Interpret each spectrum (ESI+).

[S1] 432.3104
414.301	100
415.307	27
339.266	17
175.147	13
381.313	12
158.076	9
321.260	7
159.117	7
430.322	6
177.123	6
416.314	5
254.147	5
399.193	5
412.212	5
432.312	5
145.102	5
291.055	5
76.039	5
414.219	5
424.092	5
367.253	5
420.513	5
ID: Composition C26H42NO4+; not identified further. (p = 1.00). Elutes at 4.7 min.
Peak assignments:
  432.312 C26H42NO4+ (precursor)
  414.301 C26H40NO3+ (H2O lost)
  339.266 C24H35O+ (C2H7NO3 lost)
  321.260 C24H33+
  175.147 C13H19+
  159.117 C12H15+
  145.102 C11H13+
  76.039 C2H6NO2+

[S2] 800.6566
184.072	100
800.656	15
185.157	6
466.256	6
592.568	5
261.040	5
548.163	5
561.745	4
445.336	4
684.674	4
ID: [M+H]+ of PC O-38:2, C46H90NO7P (rule-based lipid annotation). Elutes at 6.7 min.
Peak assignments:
  800.656 C46H91NO7P+ (precursor)
  592.568 C38H74NO3+
  184.072 C5H15NO4P+

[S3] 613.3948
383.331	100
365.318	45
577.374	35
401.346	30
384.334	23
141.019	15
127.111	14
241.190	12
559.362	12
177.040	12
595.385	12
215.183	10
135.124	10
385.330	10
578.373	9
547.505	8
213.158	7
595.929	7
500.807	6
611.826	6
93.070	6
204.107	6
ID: Composition C33H57O10+; not identified further. Class: Steroids and steroid derivatives. (p = 0.94). Elutes at 4.8 min.
Peak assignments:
  595.385 C33H55O9+ (H2O lost)
  577.374 C33H53O8+ (2 H2O lost)
  559.362 C33H51O7+ (3 H2O lost)
  385.330 C23H45O4+
  383.331 C27H43O+
  177.040 C6H9O6+
  141.019 C6H5O4+
  127.111 C8H15O+
  93.070 C7H9+
Ranked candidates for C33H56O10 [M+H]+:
  21% cholestane-3,7,12,25-tetrol-3-glucuronide, CC(CCCC(C)(C)O)C1CCC2C3C(O)CC4CC(OC5OC(C(=O)O)C(O)C(O)C5O)CCC4(C)C3CC(O)C12C
  79% none of these

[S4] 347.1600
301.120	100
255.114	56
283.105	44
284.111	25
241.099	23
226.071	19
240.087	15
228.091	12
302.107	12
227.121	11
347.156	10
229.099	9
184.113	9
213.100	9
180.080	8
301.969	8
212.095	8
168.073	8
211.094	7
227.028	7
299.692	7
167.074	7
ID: Ion C18H23N2O5+, likely [M+H]+ of C18H22N2O5; structure open. (p = 0.90). Elutes at 3.6 min.
Peak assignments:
  301.120 C16H17N2O4+ (C2H6O lost)
  255.114 C15H15N2O2+ (C3H8O3 lost)
  241.099 C14H13N2O2+
  240.087 C11H14NO5+
  226.071 C10H12NO5+
  184.113 C13H14N+
  180.080 C13H10N+

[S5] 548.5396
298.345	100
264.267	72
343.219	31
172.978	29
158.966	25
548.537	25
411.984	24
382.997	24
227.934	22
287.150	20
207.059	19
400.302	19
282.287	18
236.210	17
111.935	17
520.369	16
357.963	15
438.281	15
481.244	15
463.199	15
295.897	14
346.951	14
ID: ceramide; Cer 18:1;O2/18:0; C36H71NO3; [M+H-H2O]+. Elutes at 10.4 min.
Peak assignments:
  548.537 C36H70NO2+ (precursor)
  298.345 C20H44N+
  264.267 C18H34N+

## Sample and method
Sample origin: Homo sapiens
Acquired on: impact
Study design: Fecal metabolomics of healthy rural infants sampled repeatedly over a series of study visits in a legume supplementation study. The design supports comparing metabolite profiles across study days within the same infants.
Time: day 0
Method: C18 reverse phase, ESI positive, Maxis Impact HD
Material: feces
Clinical group: healthy
Extract: ethanol-water (9:1)
Dataset: Malawi Legume Study
Tags: Stool, metabolomics
Accession: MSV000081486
